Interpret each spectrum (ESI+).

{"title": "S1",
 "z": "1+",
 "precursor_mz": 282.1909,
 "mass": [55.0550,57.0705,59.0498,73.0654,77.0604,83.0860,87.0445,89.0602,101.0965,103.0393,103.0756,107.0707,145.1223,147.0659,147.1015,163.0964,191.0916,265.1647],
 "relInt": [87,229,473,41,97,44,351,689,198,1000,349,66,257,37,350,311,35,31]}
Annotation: Likely formula C12H24O6 ([M+NH4]+, ion C12H28NO6+). Likely class: Carboxylic acids and derivatives. RT = 5.1 min.
Possible structures for C12H24O6 [M+NH4]+ (probability): 2-[2-[2-(2-butoxyethoxy)ethoxy]ethoxy]acetic acid, CCCCOCCOCCOCCOCC(=O)O (0.51); none of these (0.49)
Assigned peaks: m/z 163.0964 C7H15O4+; m/z 147.1015 C7H15O3+; m/z 145.1223 C8H17O2+; m/z 107.0707 C4H11O3+; m/z 103.0756 C5H11O2+; m/z 103.0393 C4H7O3+; m/z 101.0965 C6H13O+; m/z 89.0602 C4H9O2+; m/z 87.0445 C4H7O2+; m/z 83.0860 C6H11+; m/z 77.0604 C3H9O2+; m/z 73.0654 C4H9O+; m/z 59.0498 C3H7O+; m/z 57.0705 C4H9+; m/z 55.0550 C4H7+

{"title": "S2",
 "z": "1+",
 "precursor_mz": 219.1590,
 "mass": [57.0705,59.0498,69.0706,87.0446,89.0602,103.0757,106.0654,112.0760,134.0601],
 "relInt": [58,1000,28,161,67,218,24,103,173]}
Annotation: Ion formula C11H23O4+; adduct and structure open. RT = 5.1 min.
Assigned peaks: m/z 103.0757 C5H11O2+; m/z 89.0602 C4H9O2+; m/z 87.0446 C4H7O2+; m/z 59.0498 C3H7O+; m/z 57.0705 C4H9+

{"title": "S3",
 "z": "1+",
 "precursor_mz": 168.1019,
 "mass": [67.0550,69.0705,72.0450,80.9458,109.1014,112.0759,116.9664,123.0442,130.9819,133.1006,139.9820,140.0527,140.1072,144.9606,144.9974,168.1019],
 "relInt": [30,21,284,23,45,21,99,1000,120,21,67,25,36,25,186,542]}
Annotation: Ion formula C9H14NO2+; adduct and structure open. RT = 5.1 min.
Assigned peaks: m/z 168.1019 precursor; m/z 123.0442 C7H7O2+; m/z 109.1014 C8H13+; m/z 72.0450 C3H6NO+

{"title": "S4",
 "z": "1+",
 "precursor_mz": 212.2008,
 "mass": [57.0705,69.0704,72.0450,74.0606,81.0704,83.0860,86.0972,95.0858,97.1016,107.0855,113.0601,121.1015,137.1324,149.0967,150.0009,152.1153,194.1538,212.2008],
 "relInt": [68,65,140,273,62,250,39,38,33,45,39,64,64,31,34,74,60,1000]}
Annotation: Likely formula C13H25NO ([M+H]+, ion C13H26NO+). RT = 5.1 min.
Assigned peaks: m/z 212.2008 precursor; m/z 137.1324 C10H17+; m/z 107.0855 C8H11+; m/z 97.1016 C7H13+; m/z 95.0858 C7H11+; m/z 86.0972 C5H12N+; m/z 83.0860 C6H11+; m/z 81.0704 C6H9+; m/z 74.0606 C3H8NO+; m/z 72.0450 C3H6NO+; m/z 69.0704 C5H9+; m/z 57.0705 C4H9+

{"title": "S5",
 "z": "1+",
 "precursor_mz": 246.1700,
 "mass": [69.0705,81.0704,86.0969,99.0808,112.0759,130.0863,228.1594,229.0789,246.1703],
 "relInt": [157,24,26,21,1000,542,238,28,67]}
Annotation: Ion formula C12H24NO4+; adduct and structure open. Likely class: Piperidines. RT = 5.1 min.
Assigned peaks: m/z 246.1703 precursor; m/z 228.1594 C12H22NO3+; m/z 130.0863 C6H12NO2+; m/z 112.0759 C6H10NO+; m/z 69.0705 C5H9+

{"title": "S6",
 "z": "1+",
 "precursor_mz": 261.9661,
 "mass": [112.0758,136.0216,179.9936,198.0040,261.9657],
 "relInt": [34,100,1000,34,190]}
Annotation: No confident match or formula. RT = 5.1 min

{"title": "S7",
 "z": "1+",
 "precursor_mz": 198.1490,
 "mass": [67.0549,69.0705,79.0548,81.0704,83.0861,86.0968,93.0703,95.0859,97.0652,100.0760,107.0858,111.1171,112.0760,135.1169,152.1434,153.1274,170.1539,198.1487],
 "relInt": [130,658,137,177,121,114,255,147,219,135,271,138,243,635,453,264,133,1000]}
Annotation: Ion formula C11H20NO2+; adduct and structure open. RT = 5.1 min.
Assigned peaks: m/z 198.1487 precursor; m/z 170.1539 C10H20NO+; m/z 153.1274 C10H17O+; m/z 152.1434 C10H18N+; m/z 135.1169 C10H15+; m/z 112.0760 C6H10NO+; m/z 111.1171 C8H15+; m/z 107.0858 C8H11+; m/z 100.0760 C5H10NO+; m/z 97.0652 C6H9O+; m/z 95.0859 C7H11+; m/z 93.0703 C7H9+; m/z 86.0968 C5H12N+; m/z 83.0861 C6H11+; m/z 81.0704 C6H9+; m/z 79.0548 C6H7+; m/z 69.0705 C5H9+; m/z 67.0549 C5H7+

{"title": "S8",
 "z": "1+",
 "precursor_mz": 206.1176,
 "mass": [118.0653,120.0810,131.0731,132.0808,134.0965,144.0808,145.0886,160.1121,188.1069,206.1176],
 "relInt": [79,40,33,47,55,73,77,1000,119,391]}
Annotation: Likely formula C12H15NO2 ([M+H]+, ion C12H16NO2+). RT = 5.2 min.
Assigned peaks: m/z 206.1176 precursor; m/z 188.1069 C12H14NO+; m/z 160.1121 C11H14N+; m/z 144.0808 C10H10N+; m/z 134.0965 C9H12N+; m/z 132.0808 C9H10N+; m/z 120.0810 C8H10N+; m/z 118.0653 C8H8N+

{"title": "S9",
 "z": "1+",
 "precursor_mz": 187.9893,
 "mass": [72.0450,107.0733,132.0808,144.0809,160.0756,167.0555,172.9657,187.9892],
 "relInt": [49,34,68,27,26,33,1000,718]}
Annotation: Unassigned. RT = 5.2 min

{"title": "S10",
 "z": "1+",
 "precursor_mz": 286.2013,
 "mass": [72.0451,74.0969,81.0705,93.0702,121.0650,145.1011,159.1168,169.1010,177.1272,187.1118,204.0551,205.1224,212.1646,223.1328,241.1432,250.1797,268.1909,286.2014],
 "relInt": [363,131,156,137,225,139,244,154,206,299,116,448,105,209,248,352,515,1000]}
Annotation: Ion formula C15H28NO4+; adduct and structure open. RT = 5.2 min.
Assigned peaks: m/z 286.2014 precursor; m/z 268.1909 C15H26NO3+; m/z 241.1432 C13H21O4+; m/z 223.1328 C13H19O3+; m/z 212.1646 C12H22NO2+; m/z 205.1224 C13H17O2+; m/z 187.1118 C13H15O+; m/z 177.1272 C12H17O+; m/z 169.1010 C13H13+; m/z 159.1168 C12H15+; m/z 145.1011 C11H13+; m/z 121.0650 C8H9O+; m/z 93.0702 C7H9+; m/z 81.0705 C6H9+; m/z 74.0969 C4H12N+; m/z 72.0451 C3H6NO+

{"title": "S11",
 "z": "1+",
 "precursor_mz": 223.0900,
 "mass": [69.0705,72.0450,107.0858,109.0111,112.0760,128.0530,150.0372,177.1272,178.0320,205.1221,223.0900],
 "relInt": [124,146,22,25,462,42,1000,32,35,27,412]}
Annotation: Ion formula C11H15N2OS+; adduct and structure open. RT = 5.2 min.
Assigned peaks: m/z 223.0900 precursor; m/z 150.0372 C8H8NS+; m/z 128.0530 C6H10NS+; m/z 112.0760 C6H10NO+; m/z 72.0450 C3H6NO+; m/z 69.0705 C5H9+

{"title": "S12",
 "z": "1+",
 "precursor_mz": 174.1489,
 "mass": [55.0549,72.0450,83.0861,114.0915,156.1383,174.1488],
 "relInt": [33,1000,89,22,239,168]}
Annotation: Likely formula C9H19NO2 ([M+H]+, ion C9H20NO2+). RT = 5.2 min.
Assigned peaks: m/z 174.1488 precursor; m/z 156.1383 C9H18NO+; m/z 83.0861 C6H11+; m/z 72.0450 C3H6NO+

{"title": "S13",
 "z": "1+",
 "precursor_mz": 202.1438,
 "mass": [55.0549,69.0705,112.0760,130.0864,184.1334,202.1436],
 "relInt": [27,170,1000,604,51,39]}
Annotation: Ion formula C10H20NO3+; adduct and structure open. RT = 5.2 min.
Assigned peaks: m/z 202.1436 precursor; m/z 184.1334 C10H18NO2+; m/z 130.0864 C6H12NO2+; m/z 112.0760 C6H10NO+; m/z 69.0705 C5H9+

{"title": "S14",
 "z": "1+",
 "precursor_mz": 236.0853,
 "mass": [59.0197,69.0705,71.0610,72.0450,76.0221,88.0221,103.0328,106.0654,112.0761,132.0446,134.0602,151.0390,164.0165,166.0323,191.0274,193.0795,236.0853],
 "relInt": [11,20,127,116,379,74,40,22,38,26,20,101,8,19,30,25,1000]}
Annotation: Likely formula C11H13N3OS ([M+H]+, ion C11H14N3OS+). Likely class: Benzene and substituted derivatives. RT = 5.2 min.
Assigned peaks: m/z 236.0853 precursor; m/z 193.0795 C10H13N2S+; m/z 191.0274 C9H7N2OS+; m/z 166.0323 C8H8NOS+; m/z 134.0602 C8H8NO+; m/z 132.0446 C8H6NO+; m/z 112.0761 C6H10NO+; m/z 106.0654 C7H8N+; m/z 103.0328 C3H7N2S+; m/z 88.0221 C3H6NS+; m/z 76.0221 C2H6NS+; m/z 72.0450 C3H6NO+; m/z 71.0610 C3H7N2+; m/z 69.0705 C5H9+

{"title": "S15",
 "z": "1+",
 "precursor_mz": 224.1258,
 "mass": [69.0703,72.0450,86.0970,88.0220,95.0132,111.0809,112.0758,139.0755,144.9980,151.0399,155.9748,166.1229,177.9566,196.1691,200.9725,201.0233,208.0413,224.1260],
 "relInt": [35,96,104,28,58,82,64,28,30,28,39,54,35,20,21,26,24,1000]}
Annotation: Likely formula C10H19NO3 ([M+Na]+, ion C10H19NNaO3+). Likely class: Piperidines. This ion alone may not settle the call. RT = 5.2 min.
Assigned peaks: m/z 224.1260 precursor; m/z 166.1229 C10H16NO+; m/z 139.0755 C8H11O2+; m/z 112.0758 C6H10NO+; m/z 111.0809 C7H11O+; m/z 95.0132 C5H3O2+; m/z 86.0970 C5H12N+; m/z 72.0450 C3H6NO+; m/z 69.0703 C5H9+

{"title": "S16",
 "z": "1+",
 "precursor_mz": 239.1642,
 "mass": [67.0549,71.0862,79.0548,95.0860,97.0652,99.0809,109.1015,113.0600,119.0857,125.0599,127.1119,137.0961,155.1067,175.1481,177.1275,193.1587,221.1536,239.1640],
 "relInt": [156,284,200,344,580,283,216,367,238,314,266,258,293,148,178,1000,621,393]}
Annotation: Ion formula C14H23O3+; adduct and structure open. RT = 5.2 min.
Possible structures for C14H22O3 [M+H]+ (probability): 3,4-Dimethyl-5-pentyl-2-furanpropanoic acid, CCCCCc1oc(CCC(=O)O)c(C)c1C (0.07); none of these (0.93)
Assigned peaks: m/z 239.1640 precursor; m/z 221.1536 C14H21O2+; m/z 193.1587 C13H21O+; m/z 177.1275 C12H17O+; m/z 175.1481 C13H19+; m/z 155.1067 C9H15O2+; m/z 137.0961 C9H13O+; m/z 127.1119 C8H15O+; m/z 125.0599 C7H9O2+; m/z 119.0857 C9H11+; m/z 113.0600 C6H9O2+; m/z 109.1015 C8H13+; m/z 99.0809 C6H11O+; m/z 97.0652 C6H9O+; m/z 95.0860 C7H11+; m/z 79.0548 C6H7+; m/z 71.0862 C5H11+; m/z 67.0549 C5H7+

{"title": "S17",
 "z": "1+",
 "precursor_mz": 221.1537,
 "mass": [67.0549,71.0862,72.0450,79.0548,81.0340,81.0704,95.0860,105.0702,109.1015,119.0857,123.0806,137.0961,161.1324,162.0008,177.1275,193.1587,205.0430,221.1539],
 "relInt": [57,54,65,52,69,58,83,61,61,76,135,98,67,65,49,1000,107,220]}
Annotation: Ion formula C14H21O2+; adduct and structure open. RT = 5.2 min.
Assigned peaks: m/z 221.1539 precursor; m/z 193.1587 C13H21O+; m/z 177.1275 C12H17O+; m/z 161.1324 C12H17+; m/z 137.0961 C9H13O+; m/z 123.0806 C8H11O+; m/z 119.0857 C9H11+; m/z 109.1015 C8H13+; m/z 105.0702 C8H9+; m/z 95.0860 C7H11+; m/z 81.0704 C6H9+; m/z 81.0340 C5H5O+; m/z 79.0548 C6H7+; m/z 71.0862 C5H11+; m/z 67.0549 C5H7+

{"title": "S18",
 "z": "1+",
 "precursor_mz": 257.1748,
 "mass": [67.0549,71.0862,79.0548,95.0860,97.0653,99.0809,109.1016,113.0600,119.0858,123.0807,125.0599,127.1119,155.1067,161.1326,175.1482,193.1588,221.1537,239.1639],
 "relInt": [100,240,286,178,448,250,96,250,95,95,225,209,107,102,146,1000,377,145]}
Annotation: Likely formula C14H24O4 ([M+H]+, ion C14H25O4+). RT = 5.2 min.
Assigned peaks: m/z 239.1639 C14H23O3+; m/z 221.1537 C14H21O2+; m/z 193.1588 C13H21O+; m/z 175.1482 C13H19+; m/z 161.1326 C12H17+; m/z 155.1067 C9H15O2+; m/z 127.1119 C8H15O+; m/z 125.0599 C7H9O2+; m/z 123.0807 C8H11O+; m/z 119.0858 C9H11+; m/z 113.0600 C6H9O2+; m/z 109.1016 C8H13+; m/z 99.0809 C6H11O+; m/z 97.0653 C6H9O+; m/z 95.0860 C7H11+; m/z 79.0548 C6H7+; m/z 71.0862 C5H11+; m/z 67.0549 C5H7+

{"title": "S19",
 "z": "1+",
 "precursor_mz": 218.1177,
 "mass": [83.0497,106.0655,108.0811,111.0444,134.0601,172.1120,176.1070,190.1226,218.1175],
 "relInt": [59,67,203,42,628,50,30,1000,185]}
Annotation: Ion formula C13H16NO2+; adduct and structure open. RT = 5.2 min.
Assigned peaks: m/z 218.1175 precursor; m/z 190.1226 C12H16NO+; m/z 172.1120 C12H14N+; m/z 134.0601 C8H8NO+; m/z 111.0444 C6H7O2+; m/z 108.0811 C7H10N+; m/z 106.0655 C7H8N+; m/z 83.0497 C5H7O+

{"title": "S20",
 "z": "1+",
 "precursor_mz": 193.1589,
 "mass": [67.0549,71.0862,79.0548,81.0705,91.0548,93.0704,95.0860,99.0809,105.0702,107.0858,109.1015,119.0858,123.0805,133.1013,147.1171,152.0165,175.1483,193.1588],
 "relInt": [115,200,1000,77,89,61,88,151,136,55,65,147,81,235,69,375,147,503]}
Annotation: Ion formula C13H21O+; adduct and structure open. Possibly an in-source product of S16. RT = 5.3 min.
Assigned peaks: m/z 193.1588 precursor; m/z 175.1483 C13H19+; m/z 147.1171 C11H15+; m/z 133.1013 C10H13+; m/z 123.0805 C8H11O+; m/z 119.0858 C9H11+; m/z 109.1015 C8H13+; m/z 107.0858 C8H11+; m/z 105.0702 C8H9+; m/z 99.0809 C6H11O+; m/z 95.0860 C7H11+; m/z 93.0704 C7H9+; m/z 91.0548 C7H7+; m/z 81.0705 C6H9+; m/z 79.0548 C6H7+; m/z 71.0862 C5H11+; m/z 67.0549 C5H7+

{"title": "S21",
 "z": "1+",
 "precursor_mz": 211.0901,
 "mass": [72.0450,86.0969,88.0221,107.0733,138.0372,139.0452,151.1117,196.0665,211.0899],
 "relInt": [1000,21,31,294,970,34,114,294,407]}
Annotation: Likely formula C10H14N2OS ([M+H]+, ion C10H15N2OS+). RT = 5.3 min.
Assigned peaks: m/z 211.0899 precursor; m/z 196.0665 C9H12N2OS+•; m/z 151.1117 C10H15O+; m/z 138.0372 C7H8NS+; m/z 107.0733 C7H9N+•; m/z 72.0450 C3H6NO+

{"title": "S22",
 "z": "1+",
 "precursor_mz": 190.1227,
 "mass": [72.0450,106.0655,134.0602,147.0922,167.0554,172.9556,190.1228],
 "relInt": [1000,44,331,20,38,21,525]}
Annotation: Ion formula C12H16NO+; adduct and structure open. May be an in-source fragment. RT = 5.3 min.
Assigned peaks: m/z 190.1228 precursor; m/z 134.0602 C8H8NO+; m/z 106.0655 C7H8N+; m/z 72.0450 C3H6NO+

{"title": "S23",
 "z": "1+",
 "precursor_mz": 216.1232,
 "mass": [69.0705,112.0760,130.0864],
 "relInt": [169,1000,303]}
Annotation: Ion formula C10H18NO4+; adduct and structure open. Likely class: Piperidines. RT = 5.3 min.
Assigned peaks: m/z 130.0864 C6H12NO2+; m/z 112.0760 C6H10NO+; m/z 69.0705 C5H9+

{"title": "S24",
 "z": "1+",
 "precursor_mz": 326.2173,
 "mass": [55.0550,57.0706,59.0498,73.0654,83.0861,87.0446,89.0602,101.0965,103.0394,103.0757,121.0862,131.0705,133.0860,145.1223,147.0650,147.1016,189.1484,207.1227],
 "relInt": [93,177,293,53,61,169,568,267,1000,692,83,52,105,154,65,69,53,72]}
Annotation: Likely formula C14H28O7 ([M+NH4]+, ion C14H32NO7+). RT = 5.3 min.
Possible structures for C14H28O7 [M+NH4]+ (probability): 2-[2-[2-[2-(2-butoxyethoxy)ethoxy]ethoxy]ethoxy]acetic acid, CCCCOCCOCCOCCOCCOCC(=O)O (0.46); none of these (0.54)
Assigned peaks: m/z 207.1227 C9H19O5+; m/z 189.1484 C10H21O3+; m/z 147.1016 C7H15O3+; m/z 147.0650 C6H11O4+; m/z 145.1223 C8H17O2+; m/z 133.0860 C6H13O3+; m/z 131.0705 C6H11O3+; m/z 121.0862 C5H13O3+; m/z 103.0757 C5H11O2+; m/z 103.0394 C4H7O3+; m/z 101.0965 C6H13O+; m/z 89.0602 C4H9O2+; m/z 87.0446 C4H7O2+; m/z 83.0861 C6H11+; m/z 73.0654 C4H9O+; m/z 59.0498 C3H7O+; m/z 57.0706 C4H9+; m/z 55.0550 C4H7+

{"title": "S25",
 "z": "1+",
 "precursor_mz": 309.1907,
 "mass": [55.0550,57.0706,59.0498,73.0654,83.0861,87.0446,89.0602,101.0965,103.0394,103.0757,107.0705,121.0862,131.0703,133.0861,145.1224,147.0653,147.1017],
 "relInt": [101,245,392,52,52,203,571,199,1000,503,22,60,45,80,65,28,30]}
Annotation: Likely formula C14H28O7 ([M+H]+, ion C14H29O7+). RT = 5.3 min.
Possible structures for C14H28O7 [M+H]+ (probability): 2-[2-[2-[2-(2-butoxyethoxy)ethoxy]ethoxy]ethoxy]acetic acid, CCCCOCCOCCOCCOCCOCC(=O)O (0.41); none of these (0.59)
Assigned peaks: m/z 145.1224 C8H17O2+; m/z 133.0861 C6H13O3+; m/z 131.0703 C6H11O3+; m/z 121.0862 C5H13O3+; m/z 103.0757 C5H11O2+; m/z 103.0394 C4H7O3+; m/z 101.0965 C6H13O+; m/z 89.0602 C4H9O2+; m/z 87.0446 C4H7O2+; m/z 83.0861 C6H11+; m/z 73.0654 C4H9O+; m/z 59.0498 C3H7O+; m/z 57.0706 C4H9+; m/z 55.0550 C4H7+

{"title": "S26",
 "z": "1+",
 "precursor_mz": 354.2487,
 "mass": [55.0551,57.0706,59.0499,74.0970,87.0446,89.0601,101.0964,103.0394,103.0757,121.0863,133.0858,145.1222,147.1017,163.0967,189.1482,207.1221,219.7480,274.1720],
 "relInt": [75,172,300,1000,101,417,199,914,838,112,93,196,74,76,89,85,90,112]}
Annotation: Ion formula C16H36NO7+; adduct and structure open. RT = 5.3 min.
Assigned peaks: m/z 189.1482 C10H21O3+; m/z 163.0967 C7H15O4+; m/z 147.1017 C7H15O3+; m/z 145.1222 C8H17O2+; m/z 133.0858 C6H13O3+; m/z 121.0863 C5H13O3+; m/z 103.0757 C5H11O2+; m/z 103.0394 C4H7O3+; m/z 101.0964 C6H13O+; m/z 89.0601 C4H9O2+; m/z 87.0446 C4H7O2+; m/z 59.0499 C3H7O+; m/z 57.0706 C4H9+; m/z 55.0551 C4H7+

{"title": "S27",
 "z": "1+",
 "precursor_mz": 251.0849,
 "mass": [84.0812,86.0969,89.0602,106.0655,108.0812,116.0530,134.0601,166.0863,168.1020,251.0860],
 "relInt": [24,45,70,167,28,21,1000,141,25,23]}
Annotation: Likely formula C12H14N2O2S ([M+H]+, ion C12H15N2O2S+). RT = 5.3 min.
Possible structures for C12H14N2O2S [M+H]+ (probability): CN(C(=O)NC1CCSC1=O)c1ccccc1 (in silico) (0.17); none of these (0.83)
Assigned peaks: m/z 251.0860 precursor; m/z 166.0863 C9H12NO2+; m/z 134.0601 C8H8NO+; m/z 106.0655 C7H8N+

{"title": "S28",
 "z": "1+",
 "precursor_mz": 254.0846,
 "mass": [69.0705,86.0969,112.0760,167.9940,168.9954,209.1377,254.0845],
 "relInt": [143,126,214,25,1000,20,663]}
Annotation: Best ion formula, uncertain: C12H16NO3S+. RT = 5.3 min.
Assigned peaks: m/z 254.0845 precursor; m/z 168.9954 C7H5O3S+; m/z 112.0760 C6H10NO+; m/z 86.0969 C5H12N+; m/z 69.0705 C5H9+

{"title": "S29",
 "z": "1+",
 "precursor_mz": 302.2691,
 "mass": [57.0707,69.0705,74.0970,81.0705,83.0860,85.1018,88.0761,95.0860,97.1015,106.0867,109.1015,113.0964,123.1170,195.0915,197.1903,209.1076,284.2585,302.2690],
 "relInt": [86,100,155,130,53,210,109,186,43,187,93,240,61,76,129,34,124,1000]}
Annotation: Ion formula C17H36NO3+; adduct and structure open. RT = 5.3 min.
Assigned peaks: m/z 302.2690 precursor; m/z 284.2585 C17H34NO2+; m/z 197.1903 C13H25O+; m/z 123.1170 C9H15+; m/z 113.0964 C7H13O+; m/z 109.1015 C8H13+; m/z 97.1015 C7H13+; m/z 95.0860 C7H11+; m/z 85.1018 C6H13+; m/z 83.0860 C6H11+; m/z 81.0705 C6H9+; m/z 69.0705 C5H9+; m/z 57.0707 C4H9+

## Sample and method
Instrument: Q Exactive HF
Preparation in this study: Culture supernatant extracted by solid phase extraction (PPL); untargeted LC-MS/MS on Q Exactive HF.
This injection: material: culture supernatant; extract: solid phase extraction (PPL)
Data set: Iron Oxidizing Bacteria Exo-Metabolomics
Tags: Non-targeted Metabolomics, Iron Oxidizing Bacteria, Exo-Metabolome
Accession: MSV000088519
